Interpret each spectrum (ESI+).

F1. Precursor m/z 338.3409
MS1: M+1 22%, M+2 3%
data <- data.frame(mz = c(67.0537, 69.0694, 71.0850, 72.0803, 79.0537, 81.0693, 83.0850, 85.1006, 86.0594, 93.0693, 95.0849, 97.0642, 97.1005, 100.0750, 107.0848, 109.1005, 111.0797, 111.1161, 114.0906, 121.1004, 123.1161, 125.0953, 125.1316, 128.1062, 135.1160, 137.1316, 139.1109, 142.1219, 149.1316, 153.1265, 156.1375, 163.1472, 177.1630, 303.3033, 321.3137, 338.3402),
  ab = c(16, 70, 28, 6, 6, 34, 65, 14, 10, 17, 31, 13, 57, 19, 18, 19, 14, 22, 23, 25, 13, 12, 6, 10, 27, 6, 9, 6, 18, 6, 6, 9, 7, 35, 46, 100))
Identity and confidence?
Composition C22H44NO+; not identified further. Estimated probability 1.00. Retention time: 1.7 min. CE 35.
Peak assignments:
  338.3402 C22H44NO+ precursor
  321.3137 C22H41O+ (NH3 lost)
  303.3033 C22H39+ (H2O + NH3 lost)
  177.1630 C13H21+
  163.1472 C12H19+
  156.1375 C9H18NO+
  153.1265 C10H17O+
  149.1316 C11H17+
  142.1219 C8H16NO+
  139.1109 C9H15O+
  137.1316 C10H17+
  135.1160 C10H15+
  128.1062 C7H14NO+
  125.1316 C9H17+
  125.0953 C8H13O+
  123.1161 C9H15+
  121.1004 C9H13+
  114.0906 C6H12NO+
  111.1161 C8H15+
  111.0797 C7H11O+
  109.1005 C8H13+
  107.0848 C8H11+
  100.0750 C5H10NO+
  97.1005 C7H13+
  97.0642 C6H9O+
  95.0849 C7H11+
  93.0693 C7H9+
  86.0594 C4H8NO+
  85.1006 C6H13+
  83.0850 C6H11+
  81.0693 C6H9+
  79.0537 C6H7+
  72.0803 C4H10N+
  71.0850 C5H11+
  69.0694 C5H9+
  67.0537 C5H7+

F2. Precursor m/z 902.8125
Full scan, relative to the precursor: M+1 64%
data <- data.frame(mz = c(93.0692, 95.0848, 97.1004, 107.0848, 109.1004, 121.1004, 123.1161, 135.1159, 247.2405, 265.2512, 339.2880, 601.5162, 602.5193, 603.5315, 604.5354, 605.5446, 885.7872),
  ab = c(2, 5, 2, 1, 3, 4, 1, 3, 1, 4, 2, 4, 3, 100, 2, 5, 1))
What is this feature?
[M+NH4]+ of TG 54:3, C57H104O6 (rule-based lipid annotation). Retention time: 1.8 min. CE 35.
Peak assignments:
  603.5315 C39H71O4+
  601.5162 C39H69O4+
  265.2512 C18H33O+
  95.0848 C7H11+

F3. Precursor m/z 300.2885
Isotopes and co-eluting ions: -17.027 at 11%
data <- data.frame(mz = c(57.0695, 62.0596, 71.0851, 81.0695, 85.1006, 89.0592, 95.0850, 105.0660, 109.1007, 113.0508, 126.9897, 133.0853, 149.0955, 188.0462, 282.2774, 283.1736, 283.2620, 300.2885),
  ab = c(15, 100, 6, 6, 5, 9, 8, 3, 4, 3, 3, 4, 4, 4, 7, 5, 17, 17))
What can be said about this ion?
Putatively Palmitoylethanolamide (C18H37NO2, [M+H]+): CCCCCCCCCCCCCCCC(=O)NCCO Branching and double-bond position are not determined by this spectrum. Retention time: 1.8 min. CE 35.
Peak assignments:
  300.2885 C18H38NO2+ precursor
  283.2620 C18H35O2+ (NH3 lost)
  282.2774 C18H36NO+ (H2O lost)
  109.1007 C8H13+
  95.0850 C7H11+
  85.1006 C6H13+
  81.0695 C6H9+
  71.0851 C5H11+
  62.0596 C2H8NO+
  57.0695 C4H9+

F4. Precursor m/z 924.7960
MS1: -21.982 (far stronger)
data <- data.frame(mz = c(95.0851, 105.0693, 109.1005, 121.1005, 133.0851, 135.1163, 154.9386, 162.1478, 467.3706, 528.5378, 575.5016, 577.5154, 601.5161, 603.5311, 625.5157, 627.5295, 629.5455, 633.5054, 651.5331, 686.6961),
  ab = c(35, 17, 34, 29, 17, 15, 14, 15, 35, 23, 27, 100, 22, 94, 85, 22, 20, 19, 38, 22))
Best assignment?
C59H106NO6+; most likely C59H102O6 as [M+NH4]+. No structure assigned. Estimated probability 1.00. Retention time: 1.8 min. CE 35.
Peak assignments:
  651.5331 C43H71O4+
  633.5054 C39H69O6+
  629.5455 C41H73O4+
  627.5295 C41H71O4+
  625.5157 C41H69O4+
  603.5311 C39H71O4+
  601.5161 C39H69O4+
  577.5154 C37H69O4+
  575.5016 C37H67O4+
  467.3706 C28H51O5+
  162.1478 C8H20NO2+
  135.1163 C10H15+
  121.1005 C9H13+
  109.1005 C8H13+
  105.0693 C8H9+
  95.0851 C7H11+

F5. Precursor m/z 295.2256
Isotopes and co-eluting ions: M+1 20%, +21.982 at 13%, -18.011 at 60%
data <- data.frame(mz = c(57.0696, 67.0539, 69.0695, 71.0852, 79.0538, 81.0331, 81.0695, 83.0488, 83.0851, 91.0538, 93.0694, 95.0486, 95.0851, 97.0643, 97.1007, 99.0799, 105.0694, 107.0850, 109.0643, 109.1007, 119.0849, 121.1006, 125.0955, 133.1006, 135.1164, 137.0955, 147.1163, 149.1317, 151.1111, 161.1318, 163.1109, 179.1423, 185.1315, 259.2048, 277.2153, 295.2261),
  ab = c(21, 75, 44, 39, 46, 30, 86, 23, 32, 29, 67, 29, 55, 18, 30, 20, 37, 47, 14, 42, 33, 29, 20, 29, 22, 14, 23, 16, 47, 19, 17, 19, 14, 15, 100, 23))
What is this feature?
Composition C18H31O3+; not identified further. Estimated probability 1.00. Retention time: 1.8 min. CE 35.
Peak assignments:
  295.2261 C18H31O3+ precursor
  277.2153 C18H29O2+ (H2O lost)
  259.2048 C18H27O+ (2 H2O lost)
  179.1423 C12H19O+
  163.1109 C11H15O+
  161.1318 C12H17+
  151.1111 C10H15O+
  149.1317 C11H17+
  147.1163 C11H15+
  137.0955 C9H13O+
  135.1164 C10H15+
  133.1006 C10H13+
  125.0955 C8H13O+
  121.1006 C9H13+
  119.0849 C9H11+
  109.1007 C8H13+
  109.0643 C7H9O+
  107.0850 C8H11+
  105.0694 C8H9+
  99.0799 C6H11O+
  97.1007 C7H13+
  97.0643 C6H9O+
  95.0851 C7H11+
  95.0486 C6H7O+
  93.0694 C7H9+
  91.0538 C7H7+
  83.0851 C6H11+
  83.0488 C5H7O+
  81.0695 C6H9+
  81.0331 C5H5O+
  79.0538 C6H7+
  71.0852 C5H11+
  69.0695 C5H9+
  67.0539 C5H7+
  57.0696 C4H9+

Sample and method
Species: Homo sapiens
Mass spectrometer: Obitrap ID-X Tribrid
Clinical group: deceased body donor
Method: HILIC, positive ESI, metabolomics
Material: tibial bone
Time: 2-10 days (fresh, pre-placement)
Decomposition stage: Fresh
Title: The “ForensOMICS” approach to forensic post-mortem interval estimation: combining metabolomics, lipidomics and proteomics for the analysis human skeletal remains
